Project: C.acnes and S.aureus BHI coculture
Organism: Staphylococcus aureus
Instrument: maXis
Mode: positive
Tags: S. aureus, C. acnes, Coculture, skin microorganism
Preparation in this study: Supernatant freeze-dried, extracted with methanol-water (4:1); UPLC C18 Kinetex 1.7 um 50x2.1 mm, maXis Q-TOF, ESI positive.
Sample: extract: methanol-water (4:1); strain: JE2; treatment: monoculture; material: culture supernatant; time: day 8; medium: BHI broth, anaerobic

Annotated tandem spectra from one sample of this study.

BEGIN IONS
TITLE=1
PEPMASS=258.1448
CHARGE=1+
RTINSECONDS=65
102.0543 14 C4H8NO2+
110.0692 12
112.0867 10 C5H10N3+
124.9992 11
129.1018 100 C6H13N2O+
130.0858 85 C6H12NO2+
139.0862 12 C7H11N2O+
140.0688 27
147.1115 38 C6H15N2O2+
151.0863 14 C8H11N2O+
156.0790 13
157.0956 10 C7H13N2O2+
167.1183 26
177.1011 10 C10H13N2O+
184.0729 12 C9H12O4+•
200.0922 11
222.1235 11 C11H16N3O2+
258.1455 34 C11H20N3O4+ precursor
END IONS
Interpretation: Tentative composition C11H20N3O4+. Likely class: Carboxylic acids and derivatives.

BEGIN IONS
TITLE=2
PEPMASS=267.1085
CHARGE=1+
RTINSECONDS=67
110.0708 100 C5H8N3+
111.0736 6
112.0873 3
129.1014 4
130.0494 12 C5H8NO3+
136.0627 3
148.0868 7 C8H10N3+
149.0252 4
156.0767 27 C6H10N3O2+
166.0548 13
176.0816 44 C9H10N3O+
177.0833 6
178.1344 3
201.1234 4
204.0780 5
211.1073 6 C10H15N2O3+
221.1026 32 C10H13N4O2+
249.0960 6 C11H13N4O3+
END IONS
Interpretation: Ion formula C11H15N4O4+; adduct and structure open.
Structure candidates for C11H14N4O4 [M+H]+, most likely first: O=C1CCC(C(=O)NC(Cc2cnc[nH]2)C(=O)O)N1 (0.31) | none of these (0.69)

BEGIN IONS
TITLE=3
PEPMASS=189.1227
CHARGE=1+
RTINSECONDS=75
98.0941 13
99.0926 8
109.0717 9
111.0661 14
112.0757 19 C6H10NO+
116.0700 14 C5H10NO2+
118.0857 100 C5H12NO2+
119.0898 14
128.0680 28
129.0986 10
132.0637 10
142.0872 8
143.0761 10
145.0788 9
163.1234 10
176.1061 8
187.0888 8
187.1073 13
END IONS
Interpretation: Ion C8H17N2O3+, likely [M+H]+ of C8H16N2O3; structure open.

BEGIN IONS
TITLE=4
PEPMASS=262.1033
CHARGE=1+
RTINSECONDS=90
100.0396 11 C4H6NO2+
102.0547 7 C4H8NO2+
110.0703 12 C5H8N3+
111.0563 7
128.0350 9
130.0495 100 C5H8NO3+
131.0545 8
136.0389 8 C7H6NO2+
139.0482 9
147.0755 22 C5H11N2O3+
148.0574 7
168.0625 13
173.0565 7
175.0845 13
181.0600 22 C8H9N2O3+
199.0696 8 C8H11N2O4+
204.0853 32 C8H14NO5+
246.0977 7
END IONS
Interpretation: Ion C9H16N3O6+, likely [M+H]+ of C9H15N3O6; structure open.
Structure candidates for C9H15N3O6 [M+H]+, most likely first: aspartylglutamine, NC(=O)CCC(NC(=O)C(N)CC(=O)O)C(=O)O (0.10) | none of these (0.90)

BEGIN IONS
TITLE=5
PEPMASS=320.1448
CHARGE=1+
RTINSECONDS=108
98.0598 5 C5H8NO+
110.0706 4 C5H8N3+
113.0702 4 C5H9N2O+
115.0870 4 C5H11N2O+
117.0549 6 C5H9O3+
130.0487 5 C5H8NO3+
134.0806 7 C5H12NO3+
143.1167 9 C7H15N2O+
148.0602 8 C5H10NO4+
158.0914 22 C6H12N3O2+
159.0752 6 C6H11N2O3+
180.0867 14 C6H14NO5+
233.1286 4
256.1282 7 C11H18N3O4+
261.1237 5
274.1409 7
302.1337 9 C12H20N3O6+
320.1449 100 C12H22N3O7+ precursor
END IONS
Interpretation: Formula only (level 4): C12H21N3O7, [M+H]+.

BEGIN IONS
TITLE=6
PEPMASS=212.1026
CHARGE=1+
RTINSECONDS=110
95.0585 3
121.0755 4 C7H9N2+
124.0620 3
125.0703 67 C6H9N2O+
126.0743 7
137.0699 3
138.1016 41 C7H12N3+
139.1078 5
151.0872 3
153.0668 7
165.0649 3
166.0972 100 C8H12N3O+
167.1001 12
168.1026 3
184.1079 17 C8H14N3O2+
195.0761 10 C9H11N2O3+
196.0787 3
212.1030 32 C9H14N3O3+ precursor
END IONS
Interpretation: Ion C9H14N3O3+, likely [M+H]+ of C9H13N3O3; structure open.

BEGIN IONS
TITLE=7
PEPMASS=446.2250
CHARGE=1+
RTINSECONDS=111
102.0568 13
129.0650 13 C5H9N2O2+
129.1016 34 C6H13N2O+
130.0488 58 C5H8NO3+
143.1177 100 C7H15N2O+
147.0750 44 C5H11N2O3+
171.1113 38 C8H15N2O2+
187.1067 16 C8H15N2O3+
195.0755 16 C9H11N2O3+
201.1213 13
212.1002 14
213.0871 19
223.0720 21
240.0984 27
240.1315 11
241.0816 91 C10H13N2O5+
244.1651 16 C11H22N3O3+
258.1085 79 C12H18O6+•
END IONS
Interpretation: Ion C18H32N5O8+, likely [M+H]+ of C18H31N5O8; structure open.

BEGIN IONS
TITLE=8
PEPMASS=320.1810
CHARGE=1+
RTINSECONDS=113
110.0710 7 C5H8N3+
120.0664 8
128.1067 11 C7H14NO+
129.1016 6 C6H13N2O+
130.0486 6 C5H8NO3+
143.1166 12 C7H15N2O+
148.0610 8
158.0932 6
171.0760 10 C7H11N2O3+
173.0903 5
173.1281 100 C8H17N2O2+
174.1309 14
183.1111 5 C9H15N2O2+
185.1658 9
189.0861 15 C7H13N2O4+
201.1265 5
207.0960 12 C7H15N2O5+
229.1207 5
END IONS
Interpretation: Ion C13H26N3O6+, likely [M+H]+ of C13H25N3O6; structure open.
Structure candidates for C13H25N3O6 [M+H]+, most likely first: Leu-Ser-Thr, CC(C)CC(N)C(=O)NC(CO)C(=O)NC(C(=O)O)C(C)O (0.06) | Ile-Ser-Thr, CCC(C)C(N)C(=O)NC(CO)C(=O)NC(C(=O)O)C(C)O (0.04) | Ser-Leu-Thr, CC(C)CC(NC(=O)C(N)CO)C(=O)NC(C(=O)O)C(C)O (0.03) | none of these (0.87)

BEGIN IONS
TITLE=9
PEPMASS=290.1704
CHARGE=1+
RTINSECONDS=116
110.0702 20 C5H8N3+
112.0730 11
112.0880 18
116.0692 16 C5H10NO2+
120.0646 36 C4H10NO3+
129.1013 33 C6H13N2O+
130.0483 28 C5H8NO3+
155.0803 14 C7H11N2O2+
159.0758 100 C6H11N2O3+
160.0785 17
169.1026 11
171.1521 13
175.1193 43
177.0871 19 C6H13N2O4+
181.1001 19
189.1225 11 C8H17N2O3+
195.1085 12
244.1669 19
END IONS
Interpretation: Ion formula C12H24N3O5+; adduct and structure open. This ion alone may not settle the call.

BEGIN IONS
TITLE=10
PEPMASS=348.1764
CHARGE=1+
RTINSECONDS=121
102.0545 48 C4H8NO2+
110.0705 51 C5H8N3+
129.1010 72 C6H13N2O+
130.0497 46 C5H8NO3+
140.0689 56
144.0641 28 C6H10NO3+
173.1289 32
183.1123 79 C9H15N2O2+
185.0909 32 C8H13N2O3+
187.1436 64 C9H19N2O2+
200.0566 28 C11H8N2O2+•
201.1232 31 C9H17N2O3+
203.1024 77 C8H15N2O4+
217.0815 100 C8H13N2O5+
228.1820 30
229.1183 40
235.0929 36
299.2198 28
END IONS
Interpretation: Ion C14H26N3O7+, likely [M+H]+ of C14H25N3O7; structure open.

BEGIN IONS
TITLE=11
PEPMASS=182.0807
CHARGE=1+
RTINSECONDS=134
95.0483 13 C6H7O+
103.0534 5 C8H7+
107.0491 10 C7H7O+
108.0451 4
109.0516 4
110.0702 12
118.0658 17
119.0485 100 C8H7O+
120.0500 11
122.0837 3
123.0435 13 C7H7O2+
136.0761 49
138.0657 3
143.0922 4
147.0427 7 C9H7O2+
165.0540 5 C9H9O3+
177.0771 4
179.1300 3
END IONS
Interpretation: Ion formula C9H12NO3+; adduct and structure open.

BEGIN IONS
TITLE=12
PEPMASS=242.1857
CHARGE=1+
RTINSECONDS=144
112.0751 15 C6H10NO+
113.0341 8 C4H5N2O2+
113.1068 33 C6H13N2+
114.0418 6
125.0709 7 C6H9N2O+
129.1035 4
141.1023 60 C7H13N2O+
142.1044 6
152.1435 27 C10H18N+
169.0975 7
170.1043 13
180.1382 9 C11H18NO+
181.0959 16
197.1643 50 C11H21N2O+
198.1688 8
225.1596 100 C12H21N2O2+
226.1635 16
242.1868 9 C12H24N3O2+ precursor
END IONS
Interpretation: Ion C12H24N3O2+, likely [M+H]+ of C12H23N3O2; structure open.
Structure candidates for C12H23N3O2 [M+H]+, most likely first: 3-(4-aminobutyl)-6-(2-methylpropyl)piperazine-2,5-dione, CC(C)CC1NC(=O)C(CCCCN)NC1=O (0.25) | 3-(4-aminobutyl)-6-[(2S)-butan-2-yl]piperazine-2,5-dione, CCC(C)C1NC(=O)C(CCCCN)NC1=O (in silico) (0.06) | none of these (0.69)
